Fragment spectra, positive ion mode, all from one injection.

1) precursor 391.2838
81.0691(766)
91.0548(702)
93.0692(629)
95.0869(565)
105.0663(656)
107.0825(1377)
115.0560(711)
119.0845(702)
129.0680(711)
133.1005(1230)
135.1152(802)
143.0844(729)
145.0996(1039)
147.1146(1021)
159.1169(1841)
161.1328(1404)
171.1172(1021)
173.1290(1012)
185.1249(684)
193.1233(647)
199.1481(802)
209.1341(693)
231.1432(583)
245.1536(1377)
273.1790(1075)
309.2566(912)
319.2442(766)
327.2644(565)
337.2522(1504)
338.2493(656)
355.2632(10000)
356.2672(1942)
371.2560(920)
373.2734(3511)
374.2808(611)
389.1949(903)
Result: Composition C24H39O4+; not identified further. Likely class: Steroids and steroid derivatives. It comes off at 187 s.
Peaks:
373.2734 C24H37O3+ loss of H2O
355.2632 C24H35O2+ loss of 2 H2O
337.2522 C24H33O+ loss of 3 H2O
309.2566 C23H33+ loss of CH6O4
245.1536 C16H21O2+
199.1481 C15H19+
171.1172 C13H15+
161.1328 C12H17+
159.1169 C12H15+
143.0844 C11H11+
133.1005 C10H13+
119.0845 C9H11+
93.0692 C7H9+
91.0548 C7H7+
81.0691 C6H9+

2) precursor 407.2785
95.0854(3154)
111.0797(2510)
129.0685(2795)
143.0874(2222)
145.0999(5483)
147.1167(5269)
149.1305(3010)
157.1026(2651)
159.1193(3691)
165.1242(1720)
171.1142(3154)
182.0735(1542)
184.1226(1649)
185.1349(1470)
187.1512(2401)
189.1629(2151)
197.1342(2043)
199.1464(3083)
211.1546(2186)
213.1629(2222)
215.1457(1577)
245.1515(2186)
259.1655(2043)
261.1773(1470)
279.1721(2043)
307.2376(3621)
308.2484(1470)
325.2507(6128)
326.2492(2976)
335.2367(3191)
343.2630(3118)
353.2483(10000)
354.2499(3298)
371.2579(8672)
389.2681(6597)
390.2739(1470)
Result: Composition C24H39O5+; not identified further. Likely class: Steroids and steroid derivatives. It comes off at 194 s.
Peaks:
389.2681 C24H37O4+ loss of H2O
371.2579 C24H35O3+ loss of 2 H2O
353.2483 C24H33O2+ loss of 3 H2O
343.2630 C23H35O2+ loss of CH2O2 + H2O
335.2367 C24H31O+ loss of H8O4
325.2507 C23H33O+ loss of CH6O4
308.2484 C23H32+•
245.1515 C16H21O2+
213.1629 C16H21+
199.1464 C15H19+
189.1629 C14H21+
147.1167 C11H15+
145.0999 C11H13+
111.0797 C7H11O+
95.0854 C7H11+

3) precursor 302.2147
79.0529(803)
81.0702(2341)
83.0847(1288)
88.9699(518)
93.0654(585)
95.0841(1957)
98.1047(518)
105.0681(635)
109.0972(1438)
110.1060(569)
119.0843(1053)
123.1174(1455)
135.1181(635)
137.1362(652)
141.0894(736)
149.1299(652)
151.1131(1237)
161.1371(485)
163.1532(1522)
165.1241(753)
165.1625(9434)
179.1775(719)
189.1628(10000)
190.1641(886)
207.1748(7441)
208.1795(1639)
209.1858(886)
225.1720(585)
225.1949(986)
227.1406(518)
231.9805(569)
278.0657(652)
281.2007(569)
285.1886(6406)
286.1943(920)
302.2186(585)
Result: Composition C16H32NO2S+; not identified further. It comes off at 220 s.
Peaks:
285.1886 C16H29O2S+ loss of NH3
207.1748 C14H23O+ loss of C2H9NOS
189.1628 C14H21+
165.1625 C12H21+
123.1174 C9H15+
119.0843 C9H11+
88.9699 C2HO2S+
83.0847 C6H11+
81.0702 C6H9+

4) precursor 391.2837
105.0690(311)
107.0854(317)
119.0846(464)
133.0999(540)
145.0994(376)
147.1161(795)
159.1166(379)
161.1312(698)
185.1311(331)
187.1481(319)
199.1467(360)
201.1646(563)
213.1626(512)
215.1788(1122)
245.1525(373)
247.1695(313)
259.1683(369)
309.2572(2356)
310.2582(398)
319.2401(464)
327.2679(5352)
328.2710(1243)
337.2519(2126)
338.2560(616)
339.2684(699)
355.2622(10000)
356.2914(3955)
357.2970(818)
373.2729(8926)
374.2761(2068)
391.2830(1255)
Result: Composition C24H39O4+; not identified further. Likely class: Steroids and steroid derivatives. It comes off at 223 s.
Peaks:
391.2830 C24H39O4+ precursor
373.2729 C24H37O3+ loss of H2O
355.2622 C24H35O2+ loss of 2 H2O
337.2519 C24H33O+ loss of 3 H2O
327.2679 C23H35O+ loss of CH2O2 + H2O
319.2401 C24H31+ loss of H8O4
309.2572 C23H33+ loss of CH6O4
215.1788 C16H23+
213.1626 C16H21+
201.1646 C15H21+
161.1312 C12H17+
147.1161 C11H15+
133.0999 C10H13+
119.0846 C9H11+

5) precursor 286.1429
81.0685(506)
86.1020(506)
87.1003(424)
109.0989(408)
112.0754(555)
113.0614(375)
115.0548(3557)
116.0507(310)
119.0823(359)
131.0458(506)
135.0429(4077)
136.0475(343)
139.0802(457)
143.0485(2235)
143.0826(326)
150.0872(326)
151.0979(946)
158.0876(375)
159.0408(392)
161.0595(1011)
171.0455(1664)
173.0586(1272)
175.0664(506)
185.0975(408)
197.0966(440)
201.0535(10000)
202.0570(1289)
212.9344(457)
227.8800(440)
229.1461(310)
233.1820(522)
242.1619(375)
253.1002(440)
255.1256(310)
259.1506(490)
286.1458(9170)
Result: Tentative: Piperine (C17H19NO3, [M+H]+), O=C(C=CC=Cc1ccc2c(c1)OCO2)N1CCCCC1, or a close isomer. Class: Alkaloids and derivatives. It comes off at 228 s.
Peaks:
286.1458 C17H20NO3+ precursor
201.0535 C12H9O3+ loss of C5H11N
173.0586 C11H9O2+
143.0485 C10H7O+
135.0429 C8H7O2+
115.0548 C9H7+
112.0754 C6H10NO+

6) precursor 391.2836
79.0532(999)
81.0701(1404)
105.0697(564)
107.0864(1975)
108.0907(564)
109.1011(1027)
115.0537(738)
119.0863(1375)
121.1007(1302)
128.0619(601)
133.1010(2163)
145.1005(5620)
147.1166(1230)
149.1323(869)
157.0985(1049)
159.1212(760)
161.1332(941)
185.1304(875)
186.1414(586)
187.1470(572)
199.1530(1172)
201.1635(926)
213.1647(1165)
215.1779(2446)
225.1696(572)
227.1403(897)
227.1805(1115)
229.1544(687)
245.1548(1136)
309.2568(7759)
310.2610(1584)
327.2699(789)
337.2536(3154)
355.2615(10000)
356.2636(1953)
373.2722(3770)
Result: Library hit: 12-Ketolithocholic acid; C24H38O4; [M+H]+; CC(CCC(=O)O)C1CCC2C3CCC4CC(O)CCC4(C)C3CC(=O)C12C. (Lipids and lipid-like molecules > Steroids and steroid derivatives). It comes off at 232 s.
Peaks:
373.2722 C24H37O3+ loss of H2O
355.2615 C24H35O2+ loss of 2 H2O
337.2536 C24H33O+ loss of 3 H2O
309.2568 C23H33+ loss of CH6O4
215.1779 C16H23+
213.1647 C16H21+
201.1635 C15H21+
187.1470 C14H19+
161.1332 C12H17+
149.1323 C11H17+
147.1166 C11H15+
145.1005 C11H13+
133.1010 C10H13+
121.1007 C9H13+
119.0863 C9H11+
109.1011 C8H13+
105.0697 C8H9+
81.0701 C6H9+

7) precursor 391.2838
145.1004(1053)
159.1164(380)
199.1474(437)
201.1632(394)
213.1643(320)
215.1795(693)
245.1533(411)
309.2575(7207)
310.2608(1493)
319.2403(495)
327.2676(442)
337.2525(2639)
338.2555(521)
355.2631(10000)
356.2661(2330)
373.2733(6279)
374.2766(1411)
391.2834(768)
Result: C24H38O4, seen as [M+H]+. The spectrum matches 12-Ketolithocholic acid, CC12CCC(O)CC1CCC1C2CC(=O)C2(C)C(C(C)CCC(=O)O)CCC12 (MSI level 2). Belongs to Lipids and lipid-like molecules / Steroids and steroid derivatives. It comes off at 234 s.
Peaks:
391.2834 C24H39O4+ precursor
373.2733 C24H37O3+ loss of H2O
355.2631 C24H35O2+ loss of 2 H2O
337.2525 C24H33O+ loss of 3 H2O
327.2676 C23H35O+ loss of CH2O2 + H2O
319.2403 C24H31+ loss of H8O4
309.2575 C23H33+ loss of CH6O4
245.1533 C16H21O2+
215.1795 C16H23+
213.1643 C16H21+
201.1632 C15H21+
199.1474 C15H19+
145.1004 C11H13+

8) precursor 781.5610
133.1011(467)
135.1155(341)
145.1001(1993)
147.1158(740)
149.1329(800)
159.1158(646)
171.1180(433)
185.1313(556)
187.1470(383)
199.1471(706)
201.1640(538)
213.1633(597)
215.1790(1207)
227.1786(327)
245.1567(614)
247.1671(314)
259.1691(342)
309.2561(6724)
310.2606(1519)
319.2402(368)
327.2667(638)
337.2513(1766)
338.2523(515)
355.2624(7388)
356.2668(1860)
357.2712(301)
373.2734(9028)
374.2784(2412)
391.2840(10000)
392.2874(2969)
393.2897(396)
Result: Composition C48H77O8+; not identified further. Likely class: Steroids and steroid derivatives. It comes off at 234 s.
Peaks:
391.2840 C24H39O4+
373.2734 C24H37O3+
355.2624 C24H35O2+
337.2513 C24H33O+
327.2667 C23H35O+
309.2561 C23H33+
215.1790 C16H23+
213.1633 C16H21+
201.1640 C15H21+
199.1471 C15H19+
185.1313 C14H17+
159.1158 C12H15+
149.1329 C11H17+
147.1158 C11H15+
145.1001 C11H13+
133.1011 C10H13+

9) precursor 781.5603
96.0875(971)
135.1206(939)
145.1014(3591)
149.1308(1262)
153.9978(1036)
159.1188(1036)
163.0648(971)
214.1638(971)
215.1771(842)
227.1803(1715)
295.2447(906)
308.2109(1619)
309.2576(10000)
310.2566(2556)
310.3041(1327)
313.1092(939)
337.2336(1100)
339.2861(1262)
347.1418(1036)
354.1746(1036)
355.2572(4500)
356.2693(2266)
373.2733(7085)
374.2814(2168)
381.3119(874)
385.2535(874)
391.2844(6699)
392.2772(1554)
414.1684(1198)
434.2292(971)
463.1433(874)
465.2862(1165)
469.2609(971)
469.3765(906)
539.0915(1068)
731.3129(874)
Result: Composition C48H77O8+; not identified further. Likely class: Steroids and steroid derivatives. It comes off at 235 s.
Peaks:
465.2862 C26H41O7+
414.1684 C23H26O7+•
391.2844 C24H39O4+
385.2535 C28H33O+
381.3119 C27H41O+
374.2814 C24H38O3+•
373.2733 C24H37O3+
356.2693 C24H36O2+•
347.1418 C26H19O+
309.2576 C23H33+
308.2109 C22H28O+•
227.1803 C17H23+
145.1014 C11H13+

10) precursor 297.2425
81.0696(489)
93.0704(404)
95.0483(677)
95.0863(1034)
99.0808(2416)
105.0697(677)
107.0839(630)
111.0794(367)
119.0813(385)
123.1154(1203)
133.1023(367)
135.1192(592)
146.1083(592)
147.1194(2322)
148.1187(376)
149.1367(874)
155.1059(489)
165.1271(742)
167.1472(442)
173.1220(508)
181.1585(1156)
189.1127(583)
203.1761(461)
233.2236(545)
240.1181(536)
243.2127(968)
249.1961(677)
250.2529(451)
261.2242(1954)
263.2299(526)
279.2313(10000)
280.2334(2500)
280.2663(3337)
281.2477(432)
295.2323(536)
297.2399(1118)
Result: Composition C18H33O3+; not identified further. It comes off at 245 s.
Peaks:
297.2399 C18H33O3+ precursor
279.2313 C18H31O2+ loss of H2O
181.1585 C12H21O+
165.1271 C11H17O+
155.1059 C9H15O2+
105.0697 C8H9+
99.0808 C6H11O+
95.0863 C7H11+
95.0483 C6H7O+
93.0704 C7H9+
81.0696 C6H9+

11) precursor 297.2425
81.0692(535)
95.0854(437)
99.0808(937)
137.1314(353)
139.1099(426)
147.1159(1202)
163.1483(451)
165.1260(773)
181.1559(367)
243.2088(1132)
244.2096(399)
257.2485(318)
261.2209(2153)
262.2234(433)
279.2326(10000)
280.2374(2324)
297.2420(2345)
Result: Likely formula C18H32O3 ([M+H]+, ion C18H33O3+). Likely class: Fatty Acyls. It comes off at 246 s.
Peaks:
297.2420 C18H33O3+ precursor
279.2326 C18H31O2+ loss of H2O
261.2209 C18H29O+ loss of 2 H2O
243.2088 C18H27+ loss of 3 H2O
165.1260 C11H17O+
163.1483 C12H19+
147.1159 C11H15+
99.0808 C6H11O+
95.0854 C7H11+
81.0692 C6H9+

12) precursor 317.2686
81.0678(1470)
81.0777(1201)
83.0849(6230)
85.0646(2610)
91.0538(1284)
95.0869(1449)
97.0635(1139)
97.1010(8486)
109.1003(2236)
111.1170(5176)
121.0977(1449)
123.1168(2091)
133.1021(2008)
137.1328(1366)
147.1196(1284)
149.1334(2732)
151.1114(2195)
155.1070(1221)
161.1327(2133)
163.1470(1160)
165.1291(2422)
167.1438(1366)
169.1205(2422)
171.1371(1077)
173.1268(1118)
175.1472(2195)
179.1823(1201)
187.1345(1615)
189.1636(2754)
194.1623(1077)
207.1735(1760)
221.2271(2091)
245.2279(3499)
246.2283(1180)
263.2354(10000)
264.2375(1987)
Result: Likely formula C18H36O4 ([M+H]+, ion C18H37O4+). Likely class: Fatty Acyls. It comes off at 248 s.
Peaks:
263.2354 C18H31O+ loss of 3 H2O
221.2271 C16H29+ loss of C2H8O4
171.1371 C10H19O2+
167.1438 C11H19O+
163.1470 C12H19+
161.1327 C12H17+
155.1070 C9H15O2+
151.1114 C10H15O+
137.1328 C10H17+
123.1168 C9H15+
111.1170 C8H15+
109.1003 C8H13+
97.1010 C7H13+
97.0635 C6H9O+
91.0538 C7H7+
85.0646 C5H9O+
83.0849 C6H11+

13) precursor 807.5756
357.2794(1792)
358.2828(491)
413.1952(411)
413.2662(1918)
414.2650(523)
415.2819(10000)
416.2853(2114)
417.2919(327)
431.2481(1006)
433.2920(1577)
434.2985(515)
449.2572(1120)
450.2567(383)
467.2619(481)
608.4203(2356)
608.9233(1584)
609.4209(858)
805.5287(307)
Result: Composition C48H80NaO8+; not identified further. Likely class: Steroids and steroid derivatives. It comes off at 252 s.
Peaks:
357.2794 C24H37O2+

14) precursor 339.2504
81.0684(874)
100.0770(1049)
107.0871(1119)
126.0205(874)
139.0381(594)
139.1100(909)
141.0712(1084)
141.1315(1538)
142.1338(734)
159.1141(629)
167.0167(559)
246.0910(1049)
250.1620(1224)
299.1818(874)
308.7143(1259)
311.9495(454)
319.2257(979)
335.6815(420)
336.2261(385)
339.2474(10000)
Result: No annotation. It comes off at 266 s.

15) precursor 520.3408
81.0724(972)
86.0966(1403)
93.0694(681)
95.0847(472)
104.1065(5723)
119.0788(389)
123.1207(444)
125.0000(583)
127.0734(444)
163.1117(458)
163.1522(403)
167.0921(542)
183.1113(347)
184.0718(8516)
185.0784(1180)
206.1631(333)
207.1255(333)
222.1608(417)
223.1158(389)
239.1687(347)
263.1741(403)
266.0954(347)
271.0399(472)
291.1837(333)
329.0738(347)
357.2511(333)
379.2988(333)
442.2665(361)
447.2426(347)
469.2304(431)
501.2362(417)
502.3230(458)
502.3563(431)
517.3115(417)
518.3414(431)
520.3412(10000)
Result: Level 3: LPC 18:2 | C26H50NO7P | [M+H]+. The chain is known only by its carbons and double bonds. It comes off at 274 s.
Peaks:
520.3412 C26H51NO7P+ precursor
184.0718 C5H15NO4P+
163.1117 C11H15O+
125.0000 C2H6O4P+
104.1065 C5H14NO+
95.0847 C7H11+
93.0694 C7H9+
86.0966 C5H12N+

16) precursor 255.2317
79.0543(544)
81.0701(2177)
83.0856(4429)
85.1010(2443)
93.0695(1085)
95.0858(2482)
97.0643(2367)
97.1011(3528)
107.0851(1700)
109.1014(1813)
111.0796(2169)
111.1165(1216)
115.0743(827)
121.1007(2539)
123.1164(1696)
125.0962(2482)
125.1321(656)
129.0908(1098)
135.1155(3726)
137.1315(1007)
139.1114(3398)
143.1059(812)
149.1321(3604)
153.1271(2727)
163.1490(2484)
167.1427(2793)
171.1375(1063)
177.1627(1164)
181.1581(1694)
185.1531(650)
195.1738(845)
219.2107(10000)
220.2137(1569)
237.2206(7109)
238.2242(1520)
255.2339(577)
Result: Composition C16H31O2+; not identified further. It comes off at 279 s.
Peaks:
255.2339 C16H31O2+ precursor
237.2206 C16H29O+ loss of H2O
219.2107 C16H27+ loss of 2 H2O
195.1738 C13H23O+ loss of C3H8O
185.1531 C11H21O2+ loss of C5H10
181.1581 C12H21O+ loss of C4H10O
177.1627 C13H21+ loss of C3H10O2
171.1375 C10H19O2+ loss of C6H12
167.1427 C11H19O+ loss of C5H12O
153.1271 C10H17O+
143.1059 C8H15O2+
139.1114 C9H15O+
137.1315 C10H17+
135.1155 C10H15+
129.0908 C7H13O2+
125.1321 C9H17+
125.0962 C8H13O+
123.1164 C9H15+
121.1007 C9H13+
115.0743 C6H11O2+
111.1165 C8H15+
111.0796 C7H11O+
109.1014 C8H13+
107.0851 C8H11+
97.1011 C7H13+
97.0643 C6H9O+
95.0858 C7H11+
93.0695 C7H9+
85.1010 C6H13+
83.0856 C6H11+
81.0701 C6H9+
79.0543 C6H7+

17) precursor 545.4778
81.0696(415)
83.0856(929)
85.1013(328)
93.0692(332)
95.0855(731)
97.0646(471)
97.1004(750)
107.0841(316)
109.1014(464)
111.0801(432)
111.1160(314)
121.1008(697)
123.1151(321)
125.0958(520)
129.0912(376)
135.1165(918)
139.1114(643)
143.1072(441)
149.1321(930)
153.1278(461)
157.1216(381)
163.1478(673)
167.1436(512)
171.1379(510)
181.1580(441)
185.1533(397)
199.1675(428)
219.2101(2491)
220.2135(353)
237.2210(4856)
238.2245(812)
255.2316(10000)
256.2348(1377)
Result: Composition C32H65O6+; not identified further. Likely class: Fatty Acyls. It comes off at 279 s.
Peaks:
255.2316 C16H31O2+
237.2210 C16H29O+
219.2101 C16H27+
199.1675 C12H23O2+
181.1580 C12H21O+
171.1379 C10H19O2+
167.1436 C11H19O+
163.1478 C12H19+
153.1278 C10H17O+
149.1321 C11H17+
143.1072 C8H15O2+
139.1114 C9H15O+
135.1165 C10H15+
125.0958 C8H13O+
121.1008 C9H13+
111.0801 C7H11O+
109.1014 C8H13+
97.1004 C7H13+
97.0646 C6H9O+
95.0855 C7H11+
83.0856 C6H11+
81.0696 C6H9+

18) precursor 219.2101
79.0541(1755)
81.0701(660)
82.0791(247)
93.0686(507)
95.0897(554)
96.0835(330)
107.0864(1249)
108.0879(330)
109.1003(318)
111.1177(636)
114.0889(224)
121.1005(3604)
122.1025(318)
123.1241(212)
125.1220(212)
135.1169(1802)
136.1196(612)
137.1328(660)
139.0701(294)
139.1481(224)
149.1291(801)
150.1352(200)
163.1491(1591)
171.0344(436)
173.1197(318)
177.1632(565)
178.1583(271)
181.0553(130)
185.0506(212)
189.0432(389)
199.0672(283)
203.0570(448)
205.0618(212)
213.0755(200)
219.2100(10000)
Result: Composition C16H27+; not identified further. It comes off at 279 s.
Peaks:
219.2100 C16H27+ precursor
177.1632 C13H21+ loss of C3H6
139.1481 C10H19+ loss of C6H8
137.1328 C10H17+ loss of C6H10
135.1169 C10H15+ loss of C6H12
121.1005 C9H13+ loss of C7H14
111.1177 C8H15+
109.1003 C8H13+
93.0686 C7H9+
81.0701 C6H9+
79.0541 C6H7+

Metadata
Organism: Homo sapiens
Mass spectrometer: maXis
Study design: Fecal samples from a twin cohort were analysed by untargeted LC-MS to find non-invasive biomarkers of disease severity in non-alcoholic fatty liver disease. Healthy participants are compared with people with liver cirrhosis.
Material: feces
Method: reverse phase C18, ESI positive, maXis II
Extract: methanol-water (1:1)
Clinical group: healthy
Data set: twin study
